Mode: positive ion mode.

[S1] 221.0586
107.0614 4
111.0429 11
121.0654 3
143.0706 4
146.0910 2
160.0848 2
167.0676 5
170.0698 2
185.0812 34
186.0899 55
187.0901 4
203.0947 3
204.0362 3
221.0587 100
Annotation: Likely formula C10H9ClN4 ([M+H]+, ion C10H10ClN4+). (p = 0.91). RT 0.7 min.
Peaks: 185.0812 = C10H9N4+ (loss of HCl); 186.0899 = C10H10N4+•; 221.0587 = precursor

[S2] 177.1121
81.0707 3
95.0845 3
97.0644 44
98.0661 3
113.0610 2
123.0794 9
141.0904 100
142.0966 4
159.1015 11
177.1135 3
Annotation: Likely formula C8H16O4 ([M+H]+, ion C8H17O4+). (p = 0.98). RT 0.7 min.
Peaks: 97.0644 = C6H9O+ (loss of C2H8O3); 123.0794 = C8H11O+ (loss of 3 H2O); 141.0904 = C8H13O2+ (loss of 2 H2O); 159.1015 = C8H15O3+ (loss of H2O); 177.1135 = precursor
Possible structures for C8H16O4 [M+H]+ (probability): CC(O)C1(O)CCC(O)OC1C (in silico) 0.08; 2,3-Dihydropyrenophorolic acid, CC(O)CCC(O)CCC(=O)O 0.04; not listed 0.88

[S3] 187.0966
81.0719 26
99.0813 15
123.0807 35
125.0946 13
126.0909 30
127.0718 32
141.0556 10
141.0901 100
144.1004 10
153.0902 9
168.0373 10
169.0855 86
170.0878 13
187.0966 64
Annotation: Composition C9H15O4+; not identified further. (p = 1.00). RT 0.8 min.
Peaks: 123.0807 = C8H11O+ (loss of CH2O2 + H2O); 141.0901 = C8H13O2+ (loss of CH2O2); 169.0855 = C9H13O3+ (loss of H2O); 187.0966 = precursor

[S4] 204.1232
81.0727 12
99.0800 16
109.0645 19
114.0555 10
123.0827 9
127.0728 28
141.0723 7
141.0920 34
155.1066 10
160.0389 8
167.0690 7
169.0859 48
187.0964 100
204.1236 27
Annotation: Composition C9H18NO4+; not identified further. (p = 1.00). RT 0.8 min.
Peaks: 99.0800 = C6H11O+; 109.0645 = C7H9O+ (loss of C2H9NO3); 114.0555 = C5H8NO2+ (loss of C4H10O2); 169.0859 = C9H13O3+ (loss of H2O + NH3); 187.0964 = C9H15O4+ (loss of NH3); 204.1236 = precursor

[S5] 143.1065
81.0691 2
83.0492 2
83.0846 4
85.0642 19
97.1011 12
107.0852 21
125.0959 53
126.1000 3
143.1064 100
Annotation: Composition C8H15O2+; not identified further. (p = 1.00). RT 0.9 min.
Peaks: 83.0492 = C5H7O+ (loss of C3H8O); 83.0846 = C6H11+ (loss of C2H4O2); 85.0642 = C5H9O+ (loss of C3H6O); 97.1011 = C7H13+ (loss of CH2O2); 107.0852 = C8H11+ (loss of 2 H2O); 125.0959 = C8H13O+ (loss of H2O); 143.1064 = precursor

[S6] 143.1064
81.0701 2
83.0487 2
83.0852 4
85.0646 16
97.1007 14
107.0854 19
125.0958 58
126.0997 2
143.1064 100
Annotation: Composition C8H15O2+; not identified further. (p = 1.00). RT 0.9 min.
Peaks: 83.0852 = C6H11+ (loss of C2H4O2); 85.0646 = C5H9O+ (loss of C3H6O); 97.1007 = C7H13+ (loss of CH2O2); 107.0854 = C8H11+ (loss of 2 H2O); 125.0958 = C8H13O+ (loss of H2O); 143.1064 = precursor

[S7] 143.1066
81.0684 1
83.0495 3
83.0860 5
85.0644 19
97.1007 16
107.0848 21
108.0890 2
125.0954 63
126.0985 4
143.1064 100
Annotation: Composition C8H15O2+; not identified further. (p = 1.00). RT 0.9 min.
Peaks: 83.0495 = C5H7O+ (loss of C3H8O); 83.0860 = C6H11+ (loss of C2H4O2); 85.0644 = C5H9O+ (loss of C3H6O); 97.1007 = C7H13+ (loss of CH2O2); 107.0848 = C8H11+ (loss of 2 H2O); 125.0954 = C8H13O+ (loss of H2O); 143.1064 = precursor

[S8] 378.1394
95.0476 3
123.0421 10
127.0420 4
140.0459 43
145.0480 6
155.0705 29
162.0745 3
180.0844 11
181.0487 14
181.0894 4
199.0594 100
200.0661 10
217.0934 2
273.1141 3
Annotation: Glucosyringic acid, COc1cc(C(=O)O)cc(OC)c1OC1OC(CO)C(O)C(O)C1O or a close isomer (C15H20O10, [M+NH4]+). Likely class: Tannins. (p = 0.91). RT 1.0 min.
Peaks: 140.0459 = C7H8O3+•; 155.0705 = C8H11O3+; 181.0487 = C9H9O4+; 199.0594 = C9H11O5+
Possible structures for C15H20O10 [M+NH4]+ (probability): Glucosyringic acid, COc1cc(C(=O)O)cc(OC)c1OC1OC(CO)C(O)C(O)C1O 0.39; Benzoic acid + 1O, 2MeO, O-Hex, COc1cc(C(=O)OC2OC(CO)C(O)C(O)C2O)cc(OC)c1O 0.12; not listed 0.49

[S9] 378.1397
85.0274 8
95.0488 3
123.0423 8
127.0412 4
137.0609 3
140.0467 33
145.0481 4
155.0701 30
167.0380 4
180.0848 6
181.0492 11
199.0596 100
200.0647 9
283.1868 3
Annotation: Glucosyringic acid, COc1cc(C(=O)O)cc(OC)c1OC1OC(CO)C(O)C(O)C1O or a close isomer (C15H20O10, [M+NH4]+). Likely class: Tannins. (p = 0.92). RT 1.0 min.
Peaks: 85.0274 = C4H5O2+; 140.0467 = C7H8O3+•; 155.0701 = C8H11O3+; 181.0492 = C9H9O4+; 199.0596 = C9H11O5+
Possible structures for C15H20O10 [M+NH4]+ (probability): Glucosyringic acid, COc1cc(C(=O)O)cc(OC)c1OC1OC(CO)C(O)C(O)C1O 0.39; Benzoic acid + 1O, 2MeO, O-Hex, COc1cc(C(=O)OC2OC(CO)C(O)C(O)C2O)cc(OC)c1O 0.12; not listed 0.49

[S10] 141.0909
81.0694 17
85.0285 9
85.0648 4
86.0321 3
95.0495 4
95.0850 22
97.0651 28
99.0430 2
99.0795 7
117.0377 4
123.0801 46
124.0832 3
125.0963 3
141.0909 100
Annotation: Composition C8H13O2+; not identified further. (p = 1.00). RT 1.3 min.
Peaks: 81.0694 = C6H9+ (loss of C2H4O2); 85.0285 = C4H5O2+ (loss of C4H8); 85.0648 = C5H9O+ (loss of C3H4O); 95.0495 = C6H7O+ (loss of C2H6O); 95.0850 = C7H11+ (loss of CH2O2); 97.0651 = C6H9O+ (loss of C2H4O); 99.0430 = C5H7O2+ (loss of C3H6); 99.0795 = C6H11O+ (loss of C2H2O); 123.0801 = C8H11O+ (loss of H2O); 141.0909 = precursor
Possible structures (probability): 3-(oxan-2-yl)propanoic acid, O=C(O)CCC1CCCCO1 as [M+H-H2O]+ 0.22; Dimedone, CC1(C)CC(=O)CC(=O)C1 as [M+H]+ 0.10; 5-(1-hydroxy-2-methylpropyl)oxolan-2-one, CC(C)C(O)C1CCC(=O)O1 as [M+H-H2O]+ 0.06; not listed 0.62

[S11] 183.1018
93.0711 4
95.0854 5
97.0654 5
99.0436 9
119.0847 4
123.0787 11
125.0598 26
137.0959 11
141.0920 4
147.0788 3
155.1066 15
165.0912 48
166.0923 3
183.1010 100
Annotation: Likely formula C10H14O3 ([M+H]+, ion C10H15O3+). (p = 0.95). RT 1.4 min.
Peaks: 95.0854 = C7H11+ (loss of C3H4O3); 97.0654 = C6H9O+ (loss of C4H6O2); 99.0436 = C5H7O2+ (loss of C5H8O); 119.0847 = C9H11+ (loss of CH2O2 + H2O); 125.0598 = C7H9O2+ (loss of C3H6O); 137.0959 = C9H13O+ (loss of CH2O2); 155.1066 = C9H15O2+ (loss of CO); 165.0912 = C10H13O2+ (loss of H2O); 183.1010 = precursor

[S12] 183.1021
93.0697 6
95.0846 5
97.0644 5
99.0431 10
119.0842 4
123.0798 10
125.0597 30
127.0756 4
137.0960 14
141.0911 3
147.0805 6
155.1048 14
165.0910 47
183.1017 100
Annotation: Likely formula C10H14O3 ([M+H]+, ion C10H15O3+). (p = 0.95). RT 1.4 min.
Peaks: 93.0697 = C7H9+ (loss of C3H6O3); 95.0846 = C7H11+ (loss of C3H4O3); 97.0644 = C6H9O+ (loss of C4H6O2); 99.0431 = C5H7O2+ (loss of C5H8O); 123.0798 = C8H11O+ (loss of C2H4O2); 125.0597 = C7H9O2+ (loss of C3H6O); 127.0756 = C7H11O2+ (loss of C3H4O); 137.0960 = C9H13O+ (loss of CH2O2); 141.0911 = C8H13O2+ (loss of C2H2O); 147.0805 = C10H11O+ (loss of 2 H2O); 165.0910 = C10H13O2+ (loss of H2O); 183.1017 = precursor

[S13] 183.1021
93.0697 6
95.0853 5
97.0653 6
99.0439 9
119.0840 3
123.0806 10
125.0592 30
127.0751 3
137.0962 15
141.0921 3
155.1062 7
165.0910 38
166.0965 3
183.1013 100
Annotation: Composition C10H15O3+; not identified further. (p = 1.00). RT 1.5 min.
Peaks: 93.0697 = C7H9+ (loss of C3H6O3); 95.0853 = C7H11+ (loss of C3H4O3); 97.0653 = C6H9O+ (loss of C4H6O2); 99.0439 = C5H7O2+ (loss of C5H8O); 123.0806 = C8H11O+ (loss of C2H4O2); 125.0592 = C7H9O2+ (loss of C3H6O); 127.0751 = C7H11O2+ (loss of C3H4O); 137.0962 = C9H13O+ (loss of CH2O2); 155.1062 = C9H15O2+ (loss of CO); 165.0910 = C10H13O2+ (loss of H2O); 183.1013 = precursor

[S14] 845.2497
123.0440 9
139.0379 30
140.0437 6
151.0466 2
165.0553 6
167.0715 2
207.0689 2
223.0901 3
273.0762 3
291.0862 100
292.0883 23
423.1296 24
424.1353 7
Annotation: Composition C40H45O20+; not identified further. (p = 0.94). RT 1.5 min.
Peaks: 123.0440 = C7H7O2+; 139.0379 = C7H7O3+; 291.0862 = C15H15O6+
Possible structures for C20H22O10 [2M+H]+ (probability): Oc1ccc(C2Oc3cc(OC4OCC(O)C(O)C4O)cc(O)c3CC2O)cc1O 0.30; OCC1OC(Oc2cc(O)c3c(c2)OC(c2ccc(O)c(O)c2)C(O)C3)C(O)C1O 0.08; not listed 0.62

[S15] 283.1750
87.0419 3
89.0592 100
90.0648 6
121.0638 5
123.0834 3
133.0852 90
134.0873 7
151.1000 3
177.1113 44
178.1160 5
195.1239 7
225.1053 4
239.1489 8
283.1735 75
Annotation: [M+H]+ of C12H26O7: Hexaethylene glycol, OCCOCCOCCOCCOCCOCCO. (p = 0.93). RT 1.7 min.
Peaks: 89.0592 = C4H9O2+; 121.0638 = C8H9O+; 133.0852 = C6H13O3+; 177.1113 = C8H17O4+; 239.1489 = C10H23O6+ (loss of C2H4O); 283.1735 = precursor
Possible structures for C12H26O7 [M+H]+ (probability): Hexaethylene glycol, OCCOCCOCCOCCOCCOCCO 0.93; not listed 0.07

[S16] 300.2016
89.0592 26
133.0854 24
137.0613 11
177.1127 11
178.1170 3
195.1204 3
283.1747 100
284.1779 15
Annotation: [M+NH4]+ of C12H26O7: Hexaethylene glycol, OCCOCCOCCOCCOCCOCCO. Likely class: Organooxygen compounds. (p = 0.95). RT 1.7 min.
Peaks: 89.0592 = C4H9O2+; 133.0854 = C6H13O3+; 283.1747 = C12H27O7+ (loss of NH3)
Possible structures for C12H26O7 [M+NH4]+ (probability): Hexaethylene glycol, OCCOCCOCCOCCOCCOCCO 0.95; not listed 0.05

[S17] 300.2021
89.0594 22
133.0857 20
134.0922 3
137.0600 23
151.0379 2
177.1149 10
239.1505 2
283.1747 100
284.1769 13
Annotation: [M+NH4]+ of C12H26O7: Hexaethylene glycol, OCCOCCOCCOCCOCCOCCO. (p = 0.94). RT 1.7 min.
Peaks: 89.0594 = C4H9O2+; 133.0857 = C6H13O3+; 137.0600 = C8H9O2+; 283.1747 = C12H27O7+ (loss of NH3)
Possible structures for C12H26O7 [M+NH4]+ (probability): Hexaethylene glycol, OCCOCCOCCOCCOCCOCCO 0.94; not listed 0.06

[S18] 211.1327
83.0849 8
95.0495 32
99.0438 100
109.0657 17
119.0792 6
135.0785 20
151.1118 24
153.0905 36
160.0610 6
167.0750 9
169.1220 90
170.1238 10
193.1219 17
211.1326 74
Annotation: Composition C12H19O3+; not identified further. (p = 1.00). RT 1.9 min.
Peaks: 83.0849 = C6H11+; 95.0495 = C6H7O+; 99.0438 = C5H7O2+; 151.1118 = C10H15O+ (loss of C2H4O2); 153.0905 = C9H13O2+ (loss of C3H6O); 169.1220 = C10H17O2+ (loss of C2H2O); 193.1219 = C12H17O2+ (loss of H2O); 211.1326 = precursor

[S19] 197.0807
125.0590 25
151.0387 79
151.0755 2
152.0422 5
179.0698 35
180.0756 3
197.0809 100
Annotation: Composition C10H13O4+; not identified further. (p = 1.00). RT 1.9 min.
Peaks: 125.0590 = C7H9O2+ (loss of C3H4O2); 151.0387 = C8H7O3+ (loss of C2H6O); 179.0698 = C10H11O3+ (loss of H2O); 197.0809 = precursor

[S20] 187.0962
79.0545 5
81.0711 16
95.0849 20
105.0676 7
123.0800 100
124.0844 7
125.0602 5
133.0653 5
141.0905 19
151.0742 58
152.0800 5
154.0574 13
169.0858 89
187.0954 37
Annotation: Likely formula C9H14O4 ([M+H]+, ion C9H15O4+). (p = 0.95). RT 1.9 min.
Peaks: 79.0545 = C6H7+; 95.0849 = C7H11+ (loss of C2H4O4); 123.0800 = C8H11O+ (loss of CH2O2 + H2O); 125.0602 = C7H9O2+ (loss of C2H6O2); 133.0653 = C9H9O+ (loss of 3 H2O); 141.0905 = C8H13O2+ (loss of CH2O2); 151.0742 = C9H11O2+ (loss of 2 H2O); 169.0858 = C9H13O3+ (loss of H2O); 187.0954 = precursor
Possible structures for C9H14O4 [M+H]+ (probability): 3-(7-oxooxepan-2-yl)propanoic acid, O=C(O)CCC1CCCCC(=O)O1 0.06; not listed 0.94
